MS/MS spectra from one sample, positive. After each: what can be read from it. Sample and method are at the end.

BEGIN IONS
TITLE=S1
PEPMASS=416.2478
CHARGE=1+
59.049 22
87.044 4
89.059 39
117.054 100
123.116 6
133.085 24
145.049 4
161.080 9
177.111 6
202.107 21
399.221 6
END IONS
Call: Fragment formulas: 133.085 C6H13O3+, 117.054 C5H9O3+, 89.059 C4H9O2+, 59.049 C3H7O+. Composition C17H38NO10+; not identified further. Class: Carboxylic acids and derivatives. Eluted at 281 s.

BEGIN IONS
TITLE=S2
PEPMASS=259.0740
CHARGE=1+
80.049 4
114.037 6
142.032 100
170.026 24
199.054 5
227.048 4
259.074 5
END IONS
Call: Main product ions: 227.048 C9H11N2O3S+, 199.054 C8H11N2O2S+, 170.026 C7H8NO2S+, 142.032 C6H8NOS+, 114.037 C5H8NS+. Likely formula C10H14N2O4S ([M+H]+, ion C10H15N2O4S+). Class: Carboxylic acids and derivatives. Eluted at 256 s.

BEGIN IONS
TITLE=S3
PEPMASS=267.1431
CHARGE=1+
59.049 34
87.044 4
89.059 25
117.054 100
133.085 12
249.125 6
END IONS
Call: Main product ions: 117.054 C5H9O3+, 89.059 C4H9O2+, 59.049 C3H7O+. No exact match. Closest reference: 2,5,8,11,14-Pentaoxahexadecan-16-ol, COCCOCCOCCOCCOCCO ([M+H]+ 253.1646), shifted by +13.9793 (+O -H2). Formula C11H22O7, [M+H]+. Reads as CH2 oxidized to a carbonyl. The scaffold is a hypothesis. Eluted at 233 s.

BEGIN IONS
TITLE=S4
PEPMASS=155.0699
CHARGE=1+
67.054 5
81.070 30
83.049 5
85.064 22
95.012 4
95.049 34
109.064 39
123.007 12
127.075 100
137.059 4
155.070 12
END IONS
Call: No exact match. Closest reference: 4-hydroxyphenylacetic acid, O=C(O)Cc1ccc(O)cc1 ([M+H]+ 153.0546), shifted by +2.0157 (+H2). Likely C8H10O3, observed as [M+H]+. Treat the relationship as a lead only. Eluted at 197 s.

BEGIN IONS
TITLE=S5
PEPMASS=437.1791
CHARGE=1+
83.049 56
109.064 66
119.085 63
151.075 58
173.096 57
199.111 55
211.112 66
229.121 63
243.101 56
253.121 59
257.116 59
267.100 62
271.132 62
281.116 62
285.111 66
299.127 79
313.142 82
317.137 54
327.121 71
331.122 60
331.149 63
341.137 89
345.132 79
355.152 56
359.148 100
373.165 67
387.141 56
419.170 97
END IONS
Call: Unassigned. Eluted at 406 s.

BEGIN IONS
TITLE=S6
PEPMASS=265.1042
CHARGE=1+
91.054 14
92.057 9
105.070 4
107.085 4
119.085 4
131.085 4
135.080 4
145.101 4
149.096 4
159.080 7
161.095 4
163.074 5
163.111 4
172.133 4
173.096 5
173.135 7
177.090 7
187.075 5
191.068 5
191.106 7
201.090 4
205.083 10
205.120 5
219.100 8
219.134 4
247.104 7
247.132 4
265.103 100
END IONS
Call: Composition C12H18NaO5+; not identified further. This ion alone may not settle the call. Eluted at 320 s.

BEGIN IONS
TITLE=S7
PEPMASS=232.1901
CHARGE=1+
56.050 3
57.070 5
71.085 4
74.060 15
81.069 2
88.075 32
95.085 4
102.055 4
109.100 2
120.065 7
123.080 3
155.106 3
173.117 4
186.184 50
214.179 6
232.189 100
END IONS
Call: Assigned ions: 186.184 C11H24NO+, 88.075 C4H10NO+. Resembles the [M+H]+ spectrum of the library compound (CCCCCCCCNC(CO)C(=O)O, m/z 218.1751); the precursor differs by +CH2. Likely C12H25NO3, observed as [M+H]+. The scaffold is a hypothesis. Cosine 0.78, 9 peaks. Eluted at 362 s.

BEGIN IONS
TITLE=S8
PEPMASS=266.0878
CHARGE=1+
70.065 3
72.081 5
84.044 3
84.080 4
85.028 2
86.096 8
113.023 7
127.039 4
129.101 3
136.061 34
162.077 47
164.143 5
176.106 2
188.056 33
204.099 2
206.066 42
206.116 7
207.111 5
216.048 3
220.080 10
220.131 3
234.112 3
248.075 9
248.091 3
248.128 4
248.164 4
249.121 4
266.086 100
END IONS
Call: Unassigned. Eluted at 184 s.

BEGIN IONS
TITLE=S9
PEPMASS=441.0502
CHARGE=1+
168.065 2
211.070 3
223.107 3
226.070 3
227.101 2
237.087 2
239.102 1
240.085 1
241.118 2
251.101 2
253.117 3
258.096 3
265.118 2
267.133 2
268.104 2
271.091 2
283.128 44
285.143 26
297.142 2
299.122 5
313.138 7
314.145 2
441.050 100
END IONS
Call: Unknown. Eluted at 208 s.

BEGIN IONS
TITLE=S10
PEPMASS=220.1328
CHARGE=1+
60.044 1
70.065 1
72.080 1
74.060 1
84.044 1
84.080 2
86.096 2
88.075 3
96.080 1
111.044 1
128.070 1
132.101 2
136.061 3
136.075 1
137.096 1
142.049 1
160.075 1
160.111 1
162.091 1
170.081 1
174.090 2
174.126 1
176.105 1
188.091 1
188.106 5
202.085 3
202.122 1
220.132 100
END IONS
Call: Composition C13H18NO2+; not identified further. Eluted at 178 s.

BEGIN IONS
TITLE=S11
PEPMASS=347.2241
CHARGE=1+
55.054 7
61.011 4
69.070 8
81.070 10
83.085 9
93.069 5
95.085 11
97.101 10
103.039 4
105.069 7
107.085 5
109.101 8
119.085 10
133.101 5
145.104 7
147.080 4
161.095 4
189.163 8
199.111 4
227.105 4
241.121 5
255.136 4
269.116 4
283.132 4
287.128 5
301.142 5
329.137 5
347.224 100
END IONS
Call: Level 4: C18H34O4S | [M+H]+. Eluted at 403 s.

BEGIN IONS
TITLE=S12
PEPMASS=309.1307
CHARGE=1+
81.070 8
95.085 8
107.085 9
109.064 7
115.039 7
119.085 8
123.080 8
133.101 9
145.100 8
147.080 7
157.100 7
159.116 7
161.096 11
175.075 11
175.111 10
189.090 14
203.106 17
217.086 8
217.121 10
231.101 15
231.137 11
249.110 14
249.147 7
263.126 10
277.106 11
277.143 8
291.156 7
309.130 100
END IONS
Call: Composition C14H22NaO6+; not identified further. This ion alone may not settle the call. Eluted at 440 s.

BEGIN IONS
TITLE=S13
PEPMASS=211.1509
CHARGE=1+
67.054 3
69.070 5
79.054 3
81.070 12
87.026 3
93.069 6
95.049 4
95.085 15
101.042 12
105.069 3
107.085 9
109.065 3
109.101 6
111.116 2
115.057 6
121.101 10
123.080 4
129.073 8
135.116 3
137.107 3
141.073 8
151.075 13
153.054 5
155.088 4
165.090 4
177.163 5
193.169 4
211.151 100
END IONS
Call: Composition C13H23S+; not identified further. Eluted at 242 s.

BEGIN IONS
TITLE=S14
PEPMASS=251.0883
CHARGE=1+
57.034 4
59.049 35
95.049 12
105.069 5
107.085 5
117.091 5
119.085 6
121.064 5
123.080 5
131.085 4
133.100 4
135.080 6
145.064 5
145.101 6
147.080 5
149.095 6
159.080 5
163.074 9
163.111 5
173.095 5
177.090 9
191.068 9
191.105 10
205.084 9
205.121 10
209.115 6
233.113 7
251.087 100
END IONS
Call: Composition C11H16NaO5+; not identified further. This ion alone may not settle the call. Eluted at 313 s.

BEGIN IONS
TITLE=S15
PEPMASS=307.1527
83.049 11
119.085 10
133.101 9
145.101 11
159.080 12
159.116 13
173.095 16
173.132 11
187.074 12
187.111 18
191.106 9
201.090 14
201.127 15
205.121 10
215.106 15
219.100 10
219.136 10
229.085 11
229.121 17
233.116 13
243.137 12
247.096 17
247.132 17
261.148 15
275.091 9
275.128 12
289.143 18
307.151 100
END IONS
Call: Unknown. Eluted at 439 s.

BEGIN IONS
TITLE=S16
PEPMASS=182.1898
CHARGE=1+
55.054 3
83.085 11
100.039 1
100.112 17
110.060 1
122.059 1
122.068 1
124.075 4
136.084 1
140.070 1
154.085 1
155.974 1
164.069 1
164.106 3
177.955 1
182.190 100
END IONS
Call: Peaks explained: 100.112 C6H14N+, 83.085 C6H11+, 55.054 C4H7+. Composition C12H24N+; not identified further. Eluted at 310 s.

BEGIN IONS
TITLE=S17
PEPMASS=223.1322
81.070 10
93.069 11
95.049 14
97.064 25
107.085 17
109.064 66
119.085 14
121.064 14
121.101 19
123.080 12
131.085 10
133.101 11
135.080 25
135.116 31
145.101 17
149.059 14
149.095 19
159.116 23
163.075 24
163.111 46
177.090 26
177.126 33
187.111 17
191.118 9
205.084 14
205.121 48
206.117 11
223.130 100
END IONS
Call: Not annotated. Eluted at 296 s.

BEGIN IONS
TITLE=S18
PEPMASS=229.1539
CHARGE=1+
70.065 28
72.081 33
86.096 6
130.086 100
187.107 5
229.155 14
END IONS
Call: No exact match. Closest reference: Valylproline, CC(C)C(N)C(=O)N1CCCC1C(=O)O ([M+H]+ 215.1390), shifted by +14.0157 (+CH2). That gives C11H20N2O3 ([M+H]+). Most simply one more CH2 (methylated form or homolog), position undetermined. The link is tentative. Eluted at 208 s.

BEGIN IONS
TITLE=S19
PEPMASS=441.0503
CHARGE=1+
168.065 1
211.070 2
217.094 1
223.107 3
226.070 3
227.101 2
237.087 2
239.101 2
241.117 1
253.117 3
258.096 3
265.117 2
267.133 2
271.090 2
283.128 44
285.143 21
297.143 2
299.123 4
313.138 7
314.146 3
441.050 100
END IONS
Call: Unassigned. Eluted at 202 s.

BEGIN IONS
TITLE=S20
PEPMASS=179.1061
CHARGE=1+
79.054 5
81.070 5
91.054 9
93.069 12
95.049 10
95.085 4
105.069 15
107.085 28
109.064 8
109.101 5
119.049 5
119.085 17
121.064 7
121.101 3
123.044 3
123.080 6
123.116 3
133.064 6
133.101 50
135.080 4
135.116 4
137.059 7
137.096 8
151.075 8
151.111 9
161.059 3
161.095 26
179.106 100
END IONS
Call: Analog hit: Dihydrojasmonic Acid | CCCCCC1C(=O)CCC1CC(=O)O | [M+H-2H2O]+ | delta +1.9793 | +O -CH2. That gives C11H15O2+. The link is tentative. Eluted at 338 s.

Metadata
Source given for the study: environmental samples
Sample: extract: PPL solid-phase extraction; material: algae extract 15% in marine DOM; method: laboratory 16
Data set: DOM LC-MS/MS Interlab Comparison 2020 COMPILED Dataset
